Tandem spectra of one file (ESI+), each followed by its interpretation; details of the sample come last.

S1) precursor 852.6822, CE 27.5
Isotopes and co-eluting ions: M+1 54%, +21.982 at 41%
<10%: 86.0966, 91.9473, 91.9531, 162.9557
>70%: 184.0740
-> [M+H]+ of PC O-42:4, C50H94NO7P (rule-based lipid annotation). Sum composition; the individual chains are not resolved. Retention time: 15.2 min.
Peaks:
  86.0966 = C5H12N+
  184.0740 = C5H15NO4P+

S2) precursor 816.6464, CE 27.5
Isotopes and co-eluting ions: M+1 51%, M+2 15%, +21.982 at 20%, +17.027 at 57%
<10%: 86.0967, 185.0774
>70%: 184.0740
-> Lipid: PC 38:1 (C46H90NO8P, [M+H]+). Retention time: 15.2 min.
Peaks:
  184.0740 = C5H15NO4P+

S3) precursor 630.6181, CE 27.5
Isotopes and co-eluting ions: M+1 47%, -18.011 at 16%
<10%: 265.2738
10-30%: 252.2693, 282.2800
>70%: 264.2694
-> [M+H-H2O]+ of Cer 18:1;O2/24:1, C42H81NO3 (rule-based lipid annotation). Double-bond positions are not determined. Retention time: 15.2 min.
Peaks:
  252.2693 = C17H34N+
  264.2694 = C18H34N+
  282.2800 = C18H36NO+

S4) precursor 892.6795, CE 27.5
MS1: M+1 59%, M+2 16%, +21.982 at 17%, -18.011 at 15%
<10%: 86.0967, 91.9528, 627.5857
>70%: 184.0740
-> Lipid: PC 44:5 (C52H94NO8P, [M+H]+). Sum composition; the individual chains are not resolved. Retention time: 15.2 min.
Peaks:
  86.0967 = C5H12N+
  184.0740 = C5H15NO4P+

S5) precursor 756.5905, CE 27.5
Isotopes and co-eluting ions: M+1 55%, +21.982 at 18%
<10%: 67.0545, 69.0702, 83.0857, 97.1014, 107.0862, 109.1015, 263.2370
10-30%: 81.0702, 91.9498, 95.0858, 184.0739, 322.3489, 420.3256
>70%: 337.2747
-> Composition C43H83NO7P+; not identified further. Class: Glycerophospholipids. Retention time: 15.2 min.
Peaks:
  67.0545 = C5H7+
  69.0702 = C5H9+
  81.0702 = C6H9+
  83.0857 = C6H11+
  95.0858 = C7H11+
  97.1014 = C7H13+
  107.0862 = C8H11+
  109.1015 = C8H13+
  184.0739 = C5H15NO4P+
  322.3489 = C22H44N+
  337.2747 = C21H37O3+
  420.3256 = C22H47NO4P+

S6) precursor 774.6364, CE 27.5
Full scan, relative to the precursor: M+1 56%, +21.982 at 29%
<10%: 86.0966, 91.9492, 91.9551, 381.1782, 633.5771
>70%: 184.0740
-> [M+H]+ of PC O-36:1, C44H88NO7P (rule-based lipid annotation). Retention time: 15.3 min.
Peaks:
  184.0740 = C5H15NO4P+

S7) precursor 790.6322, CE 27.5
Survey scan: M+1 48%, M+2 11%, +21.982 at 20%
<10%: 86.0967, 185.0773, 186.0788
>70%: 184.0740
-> phosphatidylcholine; PC 36:0; C44H88NO8P; [M+H]+. Sum composition; the individual chains are not resolved. Retention time: 15.3 min.
Peaks:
  184.0740 = C5H15NO4P+

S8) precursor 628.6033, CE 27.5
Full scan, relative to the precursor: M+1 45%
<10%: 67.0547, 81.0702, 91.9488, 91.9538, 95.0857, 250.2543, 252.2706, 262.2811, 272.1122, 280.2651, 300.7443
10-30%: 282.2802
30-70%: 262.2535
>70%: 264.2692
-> Cer 42:3;O2, C42H79NO3, [M+H-H2O]+; ceramide by its class-specific fragments. Sum composition; the individual chains are not resolved. Retention time: 15.3 min.
Peaks:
  250.2543 = C17H32N+
  252.2706 = C17H34N+
  262.2535 = C18H32N+
  264.2692 = C18H34N+
  280.2651 = C18H34NO+
  282.2802 = C18H36NO+

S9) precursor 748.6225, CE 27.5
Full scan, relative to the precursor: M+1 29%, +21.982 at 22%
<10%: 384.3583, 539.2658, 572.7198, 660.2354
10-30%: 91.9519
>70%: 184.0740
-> Lipid: PC O-34:0 (C42H86NO7P, [M+H]+). Sum composition; the individual chains are not resolved. Retention time: 15.3 min.
Peaks:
  184.0740 = C5H15NO4P+

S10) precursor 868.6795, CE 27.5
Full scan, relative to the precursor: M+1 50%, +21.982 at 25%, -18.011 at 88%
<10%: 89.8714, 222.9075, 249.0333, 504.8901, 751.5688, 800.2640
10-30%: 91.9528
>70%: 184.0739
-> Fragments are those of a phosphatidylcholine. Mass fits PC 42:3, C50H94NO8P, as [M+H]+. Only the total of carbons and double bonds is known. Retention time: 15.4 min.
Peaks:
  184.0739 = C5H15NO4P+
  751.5688 = C44H80O7P+

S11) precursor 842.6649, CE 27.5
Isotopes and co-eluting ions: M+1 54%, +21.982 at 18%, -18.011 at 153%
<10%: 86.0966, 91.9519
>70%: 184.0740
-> PC 40:2, C48H92NO8P, [M+H]+; phosphatidylcholine by its class-specific fragments. Sum composition; the individual chains are not resolved. Retention time: 15.4 min.
Peaks:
  184.0740 = C5H15NO4P+

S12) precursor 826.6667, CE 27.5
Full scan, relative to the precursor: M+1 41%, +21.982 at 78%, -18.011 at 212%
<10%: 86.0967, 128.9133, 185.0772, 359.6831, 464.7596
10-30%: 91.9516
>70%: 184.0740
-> ether phosphatidylcholine; PC O-40:3; C48H92NO7P; [M+H]+. Retention time: 15.4 min.
Peaks:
  86.0967 = C5H12N+
  184.0740 = C5H15NO4P+

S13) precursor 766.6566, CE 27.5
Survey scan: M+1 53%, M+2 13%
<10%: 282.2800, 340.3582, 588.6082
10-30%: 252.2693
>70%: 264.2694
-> Likely formula C46H89NO8 ([M+H-H2O]+, ion C46H88NO7+). Class: Sphingolipids. Retention time: 15.5 min.
Peaks:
  252.2693 = C17H34N+
  264.2694 = C18H34N+
  282.2800 = C18H36NO+

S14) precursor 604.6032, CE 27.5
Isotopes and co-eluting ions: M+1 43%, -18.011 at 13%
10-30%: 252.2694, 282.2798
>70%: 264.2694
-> ceramide; Cer 18:1;O2/22:0; C40H79NO3; [M+H-H2O]+. Double-bond positions are not determined. Retention time: 15.5 min.
Peaks:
  252.2694 = C17H34N+
  264.2694 = C18H34N+
  282.2798 = C18H36NO+

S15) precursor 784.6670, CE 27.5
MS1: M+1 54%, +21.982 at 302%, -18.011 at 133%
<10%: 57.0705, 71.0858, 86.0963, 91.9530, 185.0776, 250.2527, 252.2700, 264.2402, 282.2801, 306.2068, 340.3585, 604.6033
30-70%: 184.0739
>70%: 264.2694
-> Fragments are those of a hexosylceramide. Mass fits HexCer 18:1;O2/22:0, C46H89NO8, as [M+H]+. Retention time: 15.5 min.
Peaks:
  252.2700 = C17H34N+
  264.2694 = C18H34N+
  282.2801 = C18H36NO+
  340.3585 = C22H46NO+
  604.6033 = C40H78NO2+

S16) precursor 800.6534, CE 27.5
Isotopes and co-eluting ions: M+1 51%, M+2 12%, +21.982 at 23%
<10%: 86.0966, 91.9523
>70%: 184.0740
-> Lipid: PC O-38:2 (C46H90NO7P, [M+H]+). Sum composition; the individual chains are not resolved. Retention time: 15.6 min.
Peaks:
  184.0740 = C5H15NO4P+

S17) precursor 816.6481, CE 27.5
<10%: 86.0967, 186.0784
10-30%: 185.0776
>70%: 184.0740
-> Likely formula C46H90NO8P ([M+H]+, ion C46H91NO8P+). Class: Glycerophospholipids. Retention time: 15.6 min.
Peaks:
  184.0740 = C5H15NO4P+

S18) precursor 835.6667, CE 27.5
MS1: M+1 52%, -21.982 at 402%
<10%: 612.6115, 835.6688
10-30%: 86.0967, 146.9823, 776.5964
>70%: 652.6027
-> Lipid SM 42:2;O2 (C47H93N2O6P, [M+Na]+); chains and positions are not fixed. Retention time: 15.7 min.
Peaks:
  86.0967 = C5H12N+
  146.9823 = C2H5NaO4P+
  776.5964 = C44H84NNaO6P+ (C3H9N lost)
  835.6688 = C47H93N2NaO6P+ (precursor)

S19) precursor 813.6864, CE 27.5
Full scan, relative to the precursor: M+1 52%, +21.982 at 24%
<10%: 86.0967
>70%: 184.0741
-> Lipid SM 42:2;O2 (C47H93N2O6P, [M+H]+); chains and positions are not fixed. Retention time: 15.7 min.
Peaks:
  184.0741 = C5H15NO4P+

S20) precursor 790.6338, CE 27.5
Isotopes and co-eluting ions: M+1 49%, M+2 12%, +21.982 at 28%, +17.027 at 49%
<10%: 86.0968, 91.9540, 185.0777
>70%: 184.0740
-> Lipid: PC 36:0 (C44H88NO8P, [M+H]+). Retention time: 15.7 min.
Peaks:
  184.0740 = C5H15NO4P+

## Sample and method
Source: Mus musculus
Acquired on: Thermo Q Exactive Orbitrap
This injection: treatment: dimethyl fumarate; medium: high-fat diet; material: blood plasma; sample source: Plasma; chromatography: Reversed phase; Thermo Acclaim C30 (150 x 2.1mm,3um); diet: HFD
Data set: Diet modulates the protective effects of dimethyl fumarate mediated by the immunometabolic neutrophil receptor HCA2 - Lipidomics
